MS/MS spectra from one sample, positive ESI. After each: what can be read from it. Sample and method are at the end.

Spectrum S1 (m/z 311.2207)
311.220:81[precursor] 189.127:43 175.148:48[C13H19+] 171.117:87[C13H15+] 159.117:36[C12H15+] 147.117:38[C11H15+] 145.101:37[C11H13+] 135.117:34[C10H15+] 133.101:46 127.075:38 125.096:67 121.101:33 119.085:76[C9H11+] 109.065:73[C7H9O+] 107.085:100[C8H11+] 105.070:58[C8H9+] 99.080:30[C6H11O+] 99.044:51[C5H7O2+] 95.086:37[C7H11+] 93.070:53[C7H9+] 83.049:39[C5H7O+] 81.070:33[C6H9+]
-> Level 3: C18H30O4 | [M+H]+ | Sterebin A or isomer | CC12CCCC(C)(C)C1C(O)C(O)C(C)(O)C2C=CC(C)=O. (Lipids and lipid-like molecules > Prenol lipids). Elutes at 3.4 min.

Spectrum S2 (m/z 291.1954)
291.195:100[precursor] 273.185:56[C18H25O2+] 245.190:23 233.154:48[C15H21O2+] 205.122:34 187.111:25[C13H15O+] 175.112:23[C12H15O+] 163.112:53[C11H15O+] 151.111:32[C10H15O+] 149.096:31[C10H13O+] 147.080:23[C10H11O+] 145.101:41[C11H13+] 135.080:25 125.096:24 121.101:24 119.085:35[C9H11+] 109.065:23[C7H9O+] 107.086:37[C8H11+] 105.070:23[C8H9+] 95.086:37[C7H11+] 93.070:29[C7H9+] 81.070:33[C6H9+]
-> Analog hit: Normethandrone | CC1(O)CCC2C3CCC4=CC(=O)CCC4C3CCC21C | [M+H]+ | delta +1.9793 | +O -CH2. Formula C18H26O3, [M+H]+. The scaffold is a hypothesis. Elutes at 4.8 min.

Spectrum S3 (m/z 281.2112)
281.211:100[precursor] 263.201:75[C17H27O2+] 165.127:9[C11H17O+] 151.112:53[C10H15O+] 149.096:8[C10H13O+] 147.117:9[C11H15+] 137.096:21[C9H13O+] 125.096:8 121.101:9 119.086:10[C9H11+] 109.101:19[C8H13+] 107.085:13[C8H11+] 99.080:21[C6H11O+] 97.101:7[C7H13+] 95.086:20[C7H11+] 95.049:18[C6H7O+] 93.070:16[C7H9+] 91.054:8[C7H7+] 83.086:9[C6H11+] 81.070:17[C6H9+] 81.034:8[C5H5O+] 79.054:12[C6H7+]
-> Likely formula C17H28O3 ([M+H]+, ion C17H29O3+). Elutes at 5.3 min.
Possible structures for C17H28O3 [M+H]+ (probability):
- 5-Pentyl-2-furanoctanoic acid, CCCCCc1ccc(CCCCCCCC(=O)O)o1: 26%
- none of these: 74%

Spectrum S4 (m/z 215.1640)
173.132:4 159.117:8 159.102:12[C8H15O3+] 157.101:3 145.101:5[C11H13+] 141.091:5[C8H13O2+] 133.102:3 131.086:4[C10H11+] 123.080:7 119.086:4 109.101:5[C8H13+] 107.086:4 105.070:6[C8H9+] 95.086:100[C7H11+] 81.070:7[C6H9+]
-> Likely formula C12H22O3 ([M+H]+, ion C12H23O3+). Elutes at 5.8 min.
Possible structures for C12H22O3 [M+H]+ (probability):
- butyl 8-oxooctanoate, CCCCOC(=O)CCCCCCC=O: 7%
- butyl 7-oxooctanoate, CCCCOC(=O)CCCCCC(C)=O: 3%
- none of these: 90%

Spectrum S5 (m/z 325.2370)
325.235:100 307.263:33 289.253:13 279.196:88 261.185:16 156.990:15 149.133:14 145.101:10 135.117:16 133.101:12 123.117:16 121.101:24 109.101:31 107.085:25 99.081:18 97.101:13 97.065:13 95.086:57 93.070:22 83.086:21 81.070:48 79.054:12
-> No confident match or formula. Elutes at 5.8 min.

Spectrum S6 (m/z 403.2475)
167.034:4[C8H7O4+] 149.023:100[C8H5O3+] 125.096:63 107.086:24[C8H11+] 81.070:13[C6H9+]
-> Likely formula C24H34O5 ([M+H]+, ion C24H35O5+). Class: Benzene and substituted derivatives. Elutes at 6.5 min.

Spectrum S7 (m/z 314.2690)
297.242:87[C18H33O3+] 279.232:100[C18H31O2+] 261.221:10[C18H29O+] 251.237:19[C17H31O+] 243.210:6[C18H27+] 233.226:21[C17H29+] 183.174:39[C12H23O+] 170.843:6 135.166:6 135.116:15[C10H15+] 123.117:11[C9H15+] 121.101:17 109.101:34[C8H13+] 107.086:13[C8H11+] 97.065:13[C6H9O+] 95.086:55[C7H11+] 93.070:9[C7H9+] 85.101:19[C6H13+] 83.086:20[C6H11+] 81.070:24[C6H9+] 79.054:24[C6H7+]
-> The ion is C18H36NO3+. Elutes at 6.8 min.

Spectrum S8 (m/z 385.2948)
293.208:5 173.132:5[C13H17+] 161.132:4[C12H17+] 146.928:4 127.112:100[C8H15O+] 121.101:7 111.044:8[C6H7O2+] 109.101:81[C8H13+] 107.085:5[C8H11+] 101.060:7[C5H9O2+] 95.085:16[C7H11+] 93.070:5[C7H9+] 85.101:4[C6H13+] 83.086:9[C6H11+] 81.939:5 81.070:19[C6H9+]
-> Likely formula C22H40O5 ([M+H]+, ion C22H41O5+). Elutes at 7.1 min.

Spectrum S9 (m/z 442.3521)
425.325:14[C25H45O5+] 389.307:7 371.297:8 265.254:36 247.243:13[C18H31+] 161.081:7[C7H13O4+] 149.133:10[C11H17+] 143.070:62[C7H11O3+] 135.117:18[C10H15+] 125.060:100[C7H9O2+] 123.116:12[C9H15+] 121.101:17 113.059:7[C6H9O2+] 109.101:26[C8H13+] 107.085:11[C8H11+] 97.101:19[C7H13+] 97.065:88[C6H9O+] 95.086:24[C7H11+] 93.070:12[C7H9+] 83.086:20[C6H11+] 81.070:29[C6H9+] 79.055:9[C6H7+]
-> The ion is C25H48NO5+. Elutes at 7.8 min.

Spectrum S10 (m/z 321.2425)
321.242:29[precursor] 275.200:45[C18H27O2+] 177.127:23[C12H17O+] 165.127:25[C11H17O+] 163.112:26[C11H15O+] 161.096:11[C11H13O+] 159.117:14[C12H15+] 151.112:100[C10H15O+] 145.101:12[C11H13+] 137.096:10[C9H13O+] 123.080:10 121.101:12 119.085:12[C9H11+] 109.101:12[C8H13+] 107.086:13[C8H11+] 99.080:10 95.085:24[C7H11+] 95.049:50[C6H7O+] 93.070:18[C7H9+] 91.054:9 81.070:18[C6H9+] 81.034:10
-> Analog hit: FA 18:3 ethyl ester | [M+H]+ | delta +13.9793 | +O -H2. Ion C20H33O3+, neutral C20H32O3. The scaffold is a hypothesis. Elutes at 7.8 min.

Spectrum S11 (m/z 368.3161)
368.317:68[precursor] 326.305:100[C20H40NO2+] 322.272:4 280.263:44[C18H34NO+] 263.237:12[C18H31O+] 245.226:5 221.226:3 175.147:4[C13H19+] 154.123:8[C9H16NO+] 149.132:5[C11H17+] 142.159:14[C9H20N+] 133.101:7 123.117:5[C9H15+] 121.101:6 111.117:5[C8H15+] 109.101:9[C8H13+] 107.086:4[C8H11+] 97.101:9[C7H13+] 95.086:10[C7H11+] 93.070:3 83.086:7[C6H11+] 81.070:12[C6H9+]
-> Tentative composition C22H42NO3+. Elutes at 7.9 min.

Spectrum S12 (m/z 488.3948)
453.357:70[C27H49O5+] 313.274:70[C19H37O3+] 215.128:44[C11H19O4+] 159.102:19[C8H15O3+] 141.091:7[C8H13O2+] 123.117:5[C9H15+] 123.080:6 109.101:8[C8H13+] 97.102:6[C7H13+] 97.065:5[C6H9O+] 95.086:100[C7H11+] 85.101:12[C6H13+] 83.086:4[C6H11+] 81.070:16[C6H9+]
-> The ion is C27H54NO6+. Class: Glycerolipids. Elutes at 8.0 min.

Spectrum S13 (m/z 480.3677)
207.102:24[C12H15O3+] 189.091:100[C12H13O2+] 179.106:7[C11H15O2+] 161.096:87[C11H13O+] 145.101:4 143.086:9[C11H11+] 133.101:5
-> Tentative composition C28H50NO5+. Elutes at 8.1 min.

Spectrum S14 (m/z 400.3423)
311.294:7[C20H39O2+] 127.075:100[C7H11O2+] 109.065:27[C7H9O+] 85.065:53[C5H9O+] 81.070:26[C6H9+]
-> The ion is C23H46NO4+. Elutes at 8.1 min.

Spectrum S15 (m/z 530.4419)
467.370:7 449.364:9[C28H49O4+] 332.833:5 269.254:5 261.813:6 193.122:100[C12H17O2+] 175.112:27[C12H15O+] 165.127:7[C11H17O+] 151.112:10[C10H15O+] 149.096:24[C10H13O+] 147.116:14[C11H15+] 135.080:11 133.101:7 121.101:5 119.085:7[C9H11+] 113.060:6[C6H9O2+] 107.086:6[C8H11+] 105.070:8[C8H9+] 95.086:6[C7H11+] 95.049:9[C6H7O+] 85.065:18[C5H9O+] 81.070:18[C6H9+]
-> Likely formula C30H56O6 ([M+NH4]+, ion C30H60NO6+). Elutes at 8.6 min.

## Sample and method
Source given for the study: Homo sapiens
Acquired on: Q Exactive
Material: surface swab
Extract: ethanol
Setting: house
Title: Homechem LCMS data
Accession: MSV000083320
